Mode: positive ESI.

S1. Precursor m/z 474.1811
peak 85.029 100.0 C4H5O2+;
peak 97.029 24.2 C5H5O2+;
peak 99.044 6.0 C5H7O2+;
peak 103.039 38.3 C4H7O3+;
peak 115.039 21.2 C5H7O3+;
peak 127.039 37.0 C6H7O3+;
peak 132.102 3.4;
peak 145.049 27.0 C6H9O4+;
peak 157.049 8.2 C7H9O4+;
peak 163.060 23.0 C6H11O5+;
peak 175.060 19.3 C7H11O5+;
peak 229.071 4.7 C10H13O6+;
peak 259.081 3.5;
peak 277.091 31.1 C11H17O8+
Ion C17H32NO14+, likely [M+NH4]+ of C17H28O14; structure open. Elutes at 0.7 min.

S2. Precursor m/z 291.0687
peak 83.050 0.6 C5H7O+;
peak 84.081 0.7;
peak 98.976 0.7;
peak 111.044 0.9 C6H7O2+;
peak 114.055 2.2;
peak 115.037 15.8 C3H8NaO3+;
peak 116.071 0.9;
peak 118.087 0.7;
peak 128.071 1.6;
peak 129.016 1.8 C3H6NaO4+;
peak 129.041 0.6;
peak 129.054 0.9 C6H9O3+;
peak 130.097 0.7;
peak 133.061 0.9;
peak 157.036 0.6;
peak 157.047 1.1 C5H10NaO4+;
peak 159.027 2.3 C4H8NaO5+;
peak 162.113 1.4;
peak 163.000 2.7;
peak 181.010 0.5;
peak 185.042 0.7 C6H10NaO5+;
peak 199.021 3.4 C6H8NaO6+ loss of C3H8O3;
peak 203.103 0.6;
peak 215.103 1.0;
peak 229.019 0.6;
peak 250.048 1.7;
peak 259.076 0.5;
peak 259.128 1.3;
peak 291.069 100.0 C9H16NaO9+ (precursor)
Ion C9H16NaO9+, likely [M+Na]+ of C9H16O9; structure open. Elutes at 0.7 min.
Structure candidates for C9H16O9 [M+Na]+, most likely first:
0.07 O=C(O)C1OC(OCC(O)CO)C(O)C(O)C1O (in silico)
0.04 O=C(O)C1OC(OC(CO)CO)C(O)C(O)C1O (in silico)
0.89 not listed

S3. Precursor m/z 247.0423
peak 85.029 2.6 C4H5O2+;
peak 86.097 3.6;
peak 98.985 2.6;
peak 112.087 2.1;
peak 118.086 29.9;
peak 124.087 1.8;
peak 130.098 12.6;
peak 141.016 2.1;
peak 167.031 57.1 C6H8NaO4+ loss of CH4O4;
peak 185.042 4.9 C6H10NaO5+ loss of CH2O3;
peak 197.005 12.2;
peak 201.127 1.8;
peak 203.053 11.3 C6H12NaO6+ loss of CO2;
peak 215.016 11.5 C6H8NaO7+ loss of CH4O;
peak 229.032 34.1 C7H10NaO7+ loss of H2O;
peak 229.122 2.0;
peak 247.042 100.0 C7H12NaO8+ (precursor)
Ion C7H12NaO8+, likely [M+Na]+ of C7H12O8; structure open. Elutes at 0.7 min.

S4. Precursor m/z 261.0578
peak 80.949 5.0;
peak 85.029 3.1;
peak 98.985 6.1;
peak 99.044 17.7 C5H7O2+;
peak 139.037 5.5 C5H8NaO3+;
peak 143.019 3.3;
peak 155.031 3.2;
peak 157.047 66.0 C5H10NaO4+;
peak 171.013 3.3;
peak 181.047 5.8 C7H10NaO4+ loss of CH4O4;
peak 219.966 9.4;
peak 229.031 21.0 C7H10NaO7+ loss of CH4O;
peak 243.047 100.0 C8H12NaO7+ loss of H2O;
peak 261.058 87.0 C8H14NaO8+ (precursor)
Ion C8H14NaO8+, likely [M+Na]+ of C8H14O8; structure open. Elutes at 0.7 min.

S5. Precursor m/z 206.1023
peak 82.066 5.3 C5H8N+;
peak 83.050 12.5 C5H7O+;
peak 85.029 3.0;
peak 87.044 7.1 C4H7O2+;
peak 98.060 5.8 C5H8NO+;
peak 100.076 23.2 C5H10NO+;
peak 101.060 17.3 C5H9O2+;
peak 128.071 6.4 C6H10NO2+ loss of C2H6O3;
peak 129.055 5.1 C6H9O3+ loss of C2H7NO2;
peak 142.086 60.0 C7H12NO2+ loss of CH2O2 + H2O;
peak 144.138 8.1;
peak 146.081 100.0 C6H12NO3+ loss of C2H4O2;
peak 160.097 4.7 C7H14NO3+ loss of CH2O2;
peak 170.081 5.3 C8H12NO3+ loss of 2 H2O;
peak 188.092 28.8 C8H14NO4+ loss of H2O;
peak 188.128 11.8;
peak 206.102 9.0 C8H16NO5+ (precursor)
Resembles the [M+H]+ spectrum of Alaremycin 2 (CC(=O)NC(C)C(=O)CCC(=O)O, m/z 188.0917); the precursor differs by +H2O. That gives C8H16NO5+. The formula is firmer than the structure. Elutes at 0.7 min.

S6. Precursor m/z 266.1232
peak 85.029 3.5 C4H5O2+;
peak 86.061 25.0 C4H8NO+;
peak 87.045 33.8 C4H7O2+;
peak 91.946 2.0;
peak 98.061 8.8 C5H8NO+;
peak 102.055 5.3 C4H8NO2+;
peak 104.071 30.3 C4H10NO2+;
peak 104.107 23.3 C5H14NO+;
peak 120.066 10.7 C4H10NO3+;
peak 122.071 5.2;
peak 123.075 2.9;
peak 124.076 4.5 C7H10NO+;
peak 126.055 2.7 C6H8NO2+;
peak 127.039 2.1 C6H7O3+;
peak 128.071 23.9 C6H10NO2+;
peak 140.071 4.4 C7H10NO2+;
peak 142.087 3.1 C7H12NO2+;
peak 146.081 11.9 C6H12NO3+;
peak 152.071 13.7 C8H10NO2+;
peak 156.066 3.3 C7H10NO3+;
peak 159.024 2.2;
peak 162.076 2.0 C6H12NO4+;
peak 168.066 3.5 C8H10NO3+ loss of C2H10O4;
peak 170.081 5.1 C8H12NO3+ loss of C2H8O4;
peak 174.075 2.1 C7H12NO4+ loss of C3H8O3;
peak 180.065 8.0 C9H10NO3+ loss of CH10O4;
peak 180.087 7.9 C6H14NO5+ loss of C4H6O2;
peak 182.082 5.9 C9H12NO3+ loss of CH8O4;
peak 188.092 3.4 C8H14NO4+ loss of C2H6O3;
peak 198.076 3.6 C9H12NO4+ loss of CH8O3;
peak 206.102 38.5 C8H16NO5+ loss of C2H4O2;
peak 207.024 3.1;
peak 230.103 9.6 C10H16NO5+ loss of 2 H2O;
peak 238.031 2.0;
peak 248.113 20.8 C10H18NO6+ loss of H2O;
peak 266.123 100.0 C10H20NO7+ (precursor)
Composition C10H20NO7+; not identified further. Elutes at 0.7 min.

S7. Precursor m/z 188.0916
peak 82.066 9.3 C5H8N+;
peak 83.050 20.2 C5H7O+;
peak 96.081 6.0 C6H10N+ loss of C2H4O4;
peak 100.076 34.3 C5H10NO+ loss of C3H4O3;
peak 101.060 18.0 C5H9O2+ loss of C3H5NO2;
peak 110.060 6.3 C6H8NO+ loss of C2H6O3;
peak 114.055 4.2 C5H8NO2+ loss of C3H6O2;
peak 128.071 10.1 C6H10NO2+ loss of C2H4O2;
peak 129.018 10.2 C5H5O4+ loss of C3H9N;
peak 129.055 6.4 C6H9O3+ loss of C2H5NO;
peak 142.086 83.2 C7H12NO2+ loss of CH2O2;
peak 142.122 4.0;
peak 144.138 5.8;
peak 146.081 100.0 C6H12NO3+ loss of C2H2O;
peak 170.081 3.4;
peak 188.091 25.0 C8H14NO4+ (precursor)
Composition C8H14NO4+; not identified further. Elutes at 0.8 min.

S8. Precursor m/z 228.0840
peak 84.081 3.0 C5H10N+;
peak 85.085 2.2;
peak 87.044 1.0;
peak 98.976 1.7;
peak 129.018 1.1;
peak 148.076 1.6;
peak 150.054 1.5 C8H8NO2+ loss of H7NaO3;
peak 156.051 2.8;
peak 164.070 2.4;
peak 168.074 1.3;
peak 178.049 1.0;
peak 182.078 10.3 C7H13NNaO3+ loss of CH2O2;
peak 192.065 3.3;
peak 196.060 1.1;
peak 210.074 30.9 C8H13NNaO4+ loss of H2O;
peak 228.084 100.0 C8H15NNaO5+ (precursor)
Ion C8H15NNaO5+, likely [M+Na]+ of C8H15NO5; structure open. Class: Carboxylic acids and derivatives. Elutes at 0.8 min.
Structure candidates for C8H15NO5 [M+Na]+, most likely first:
0.29 2-(2-hydroxypropylamino)pentanedioic acid, CC(O)CNC(CCC(=O)O)C(=O)O
0.23 CC(CO)NC(CCC(=O)O)C(=O)O
0.48 not listed

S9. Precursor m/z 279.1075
peak 81.034 12.7 C5H5O+;
peak 83.050 19.0 C5H7O+;
peak 84.045 6.8;
peak 85.029 100.0 C4H5O2+;
peak 86.097 5.3;
peak 87.045 4.0;
peak 91.039 3.7;
peak 97.029 39.5 C5H5O2+;
peak 99.044 58.7 C5H7O2+;
peak 101.060 10.4 C5H9O2+;
peak 103.039 3.5;
peak 104.053 5.0;
peak 109.029 7.1 C6H5O2+;
peak 115.039 16.2 C5H7O3+;
peak 116.071 3.1;
peak 117.055 56.5 C5H9O3+;
peak 125.023 4.9 C6H5O3+;
peak 127.039 26.3 C6H7O3+;
peak 130.050 4.4;
peak 133.050 18.5 C5H9O4+;
peak 145.035 5.8;
peak 145.050 18.6 C6H9O4+;
peak 149.024 6.5 C8H5O3+;
peak 150.058 3.7;
peak 159.066 3.1;
peak 166.054 12.6;
peak 167.082 5.9;
peak 189.025 4.1;
peak 213.087 3.5;
peak 215.139 3.7;
peak 219.056 3.6;
peak 261.009 6.8
Ion C11H19O8+, likely [M+H]+ of C11H18O8; structure open. Elutes at 0.8 min.

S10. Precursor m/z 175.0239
peak 87.008 10.9 C3H3O3+ loss of C3H4O3;
peak 87.045 3.1;
peak 91.055 12.4;
peak 92.901 3.9;
peak 97.029 4.4 C5H5O2+ loss of CH2O4;
peak 111.008 54.0 C5H3O3+ loss of CH2O2 + H2O;
peak 113.024 3.6;
peak 114.055 3.7;
peak 115.002 8.4 C4H3O4+ loss of C2H4O2;
peak 115.039 6.8;
peak 115.058 4.1;
peak 119.049 13.0;
peak 126.955 4.9;
peak 129.018 100.0 C5H5O4+ loss of CH2O2;
peak 133.927 7.3;
peak 139.002 95.0;
peak 139.039 4.5;
peak 147.044 33.6;
peak 151.938 6.5;
peak 157.013 14.5 C6H5O5+ loss of H2O
Composition C6H7O6+; not identified further. Possibly formed in the source. Elutes at 0.8 min.

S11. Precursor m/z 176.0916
peak 88.076 49.2 C4H10NO+ loss of C3H4O3;
peak 98.060 3.4;
peak 116.071 4.7 C5H10NO2+ loss of C2H4O2;
peak 117.055 6.8 C5H9O3+ loss of C2H5NO;
peak 130.086 100.0 C6H12NO2+ loss of CH2O2;
peak 130.122 3.0;
peak 134.081 32.7 C5H12NO3+ loss of C2H2O;
peak 176.092 6.1 C7H14NO4+ (precursor)
Ion C7H14NO4+, likely [M+H]+ of C7H13NO4; structure open. Elutes at 0.9 min.

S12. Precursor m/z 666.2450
peak 85.029 9.8 C4H5O2+;
peak 97.029 100.0 C5H5O2+;
peak 99.044 13.2 C5H7O2+;
peak 115.039 57.9 C5H7O3+;
peak 117.055 20.7 C5H9O3+;
peak 135.065 63.6 C5H11O4+;
peak 153.076 97.5 C5H13O5+;
peak 157.049 16.7 C7H9O4+;
peak 163.060 3.0;
peak 175.060 23.7 C7H11O5+;
peak 211.060 6.1 C10H11O5+;
peak 255.049 20.3 C11H11O7+
Ion C24H44NO20+, likely [M+NH4]+ of C24H40O20; structure open. Class: Organooxygen compounds. Elutes at 0.9 min.

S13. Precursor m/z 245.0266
peak 90.948 14.2;
peak 96.931 6.3;
peak 107.951 6.1;
peak 113.035 36.0;
peak 128.047 6.1;
peak 142.033 5.2;
peak 161.960 7.0;
peak 174.991 7.4;
peak 176.030 7.8;
peak 181.014 5.6;
peak 201.037 100.0 C6H10NaO6+ loss of CO2;
peak 203.936 5.8;
peak 221.930 9.3;
peak 227.017 12.1 C7H8NaO7+ loss of H2O;
peak 245.026 45.5 C7H10NaO8+ (precursor)
Composition C7H10NaO8+; not identified further. This ion alone may not settle the call. Elutes at 0.9 min.

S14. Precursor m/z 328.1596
peak 85.065 100.0 C5H9O+;
peak 103.076 7.0 C5H11O2+;
peak 131.070 16.5 C6H11O3+;
peak 149.081 22.4 C6H13O4+
Ion C12H26NO9+, likely [M+NH4]+ of C12H22O9; structure open. Elutes at 0.9 min.

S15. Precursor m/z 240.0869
peak 87.045 29.7 C4H7O2+;
peak 98.976 2.8;
peak 108.045 4.5 C6H6NO+;
peak 119.049 1.5 C8H7O+;
peak 126.055 10.9 C6H8NO2+;
peak 134.060 2.1 C8H8NO+;
peak 135.068 1.3;
peak 137.060 1.3;
peak 147.044 2.8 C9H7O2+ loss of C2H7NO3;
peak 151.075 1.6 C9H11O2+ loss of C2H3NO3;
peak 152.071 3.0 C8H10NO2+ loss of C3H4O3;
peak 154.050 37.8 C7H8NO3+ loss of C4H6O2;
peak 158.996 3.0;
peak 162.055 5.0 C9H8NO2+ loss of C2H6O3;
peak 166.086 3.6 C9H12NO2+ loss of C2H2O3;
peak 178.086 1.2;
peak 179.070 3.3 C10H11O3+ loss of CH3NO2;
peak 190.050 1.7 C10H8NO3+ loss of CH6O2;
peak 194.081 17.0 C10H12NO3+ loss of CH2O2;
peak 208.049 2.6;
peak 212.092 2.6 C10H14NO4+ loss of CO;
peak 222.076 31.8 C11H12NO4+ loss of H2O;
peak 240.086 100.0 C11H14NO5+ (precursor)
Ion C11H14NO5+, likely [M+H]+ of C11H13NO5; structure open. Elutes at 0.9 min.

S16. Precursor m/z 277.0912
peak 85.029 100.0 C4H5O2+;
peak 87.045 3.7;
peak 97.029 41.1 C5H5O2+;
peak 99.044 10.8 C5H7O2+;
peak 103.039 45.9 C4H7O3+;
peak 109.029 4.9 C6H5O2+;
peak 115.039 29.5 C5H7O3+;
peak 127.039 37.6 C6H7O3+;
peak 145.049 6.1 C6H9O4+;
peak 157.049 3.3;
peak 163.060 3.3;
peak 175.060 8.3 C7H11O5+
Ion formula probably C11H17O8+. Elutes at 1.0 min.

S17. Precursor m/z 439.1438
peak 81.034 11.4 C5H5O+;
peak 85.029 100.0 C4H5O2+;
peak 97.029 52.1 C5H5O2+;
peak 99.044 11.8 C5H7O2+;
peak 103.039 40.5 C4H7O3+;
peak 109.029 15.5 C6H5O2+;
peak 115.039 27.4 C5H7O3+;
peak 127.039 58.1 C6H7O3+;
peak 136.076 4.1;
peak 145.049 25.6 C6H9O4+;
peak 157.049 10.1 C7H9O4+;
peak 163.060 15.2 C6H11O5+;
peak 173.044 4.2 C7H9O5+;
peak 175.060 12.9 C7H11O5+;
peak 193.050 3.2;
peak 241.071 4.1 C11H13O6+;
peak 259.082 3.7;
peak 277.091 8.2 C11H17O8+;
peak 337.113 4.2 C13H21O10+
Ion formula probably C17H27O13+. Elutes at 1.0 min.

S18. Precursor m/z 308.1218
peak 112.076 2.8 C6H10NO+;
peak 123.053 8.3 C4H8N2NaO+;
peak 138.052 8.9 C5H9NNaO2+;
peak 151.047 6.8 C5H8N2NaO2+;
peak 152.032 5.5 C5H7NNaO3+;
peak 162.052 21.3 C7H9NNaO2+;
peak 169.058 10.1 C5H10N2NaO3+;
peak 180.063 44.0 C7H11NNaO3+;
peak 203.116 1.7;
peak 211.105 17.6 C8H16N2NaO3+ loss of C4H3NO2;
peak 246.122 2.8 C11H17N3NaO2+ loss of CH2O3;
peak 247.105 13.1 C11H16N2NaO3+ loss of CH3NO2;
peak 263.100 47.2 C11H16N2NaO4+ loss of CH3NO;
peak 267.085 1.4;
peak 291.095 47.3 C12H16N2NaO5+ loss of NH3;
peak 308.122 100.0 C12H19N3NaO5+ (precursor)
Ion C12H19N3NaO5+, likely [M+Na]+ of C12H19N3O5; structure open. Class: Carboxylic acids and derivatives. Elutes at 1.0 min.
Structure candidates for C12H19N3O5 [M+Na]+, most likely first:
0.20 CC(=O)N1CCCC1C(=O)NC(CCC(N)=O)C(=O)O (in silico)
0.80 not listed

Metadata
Organism or sample type: Stachytarpheta cayennensis
Acquired on: Q Exactive
Method: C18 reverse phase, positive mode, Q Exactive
Latitude and longitude as deposited: 21.59 N, 157.96 W
Material: plant
Extract: methanol-water (4:1)
Data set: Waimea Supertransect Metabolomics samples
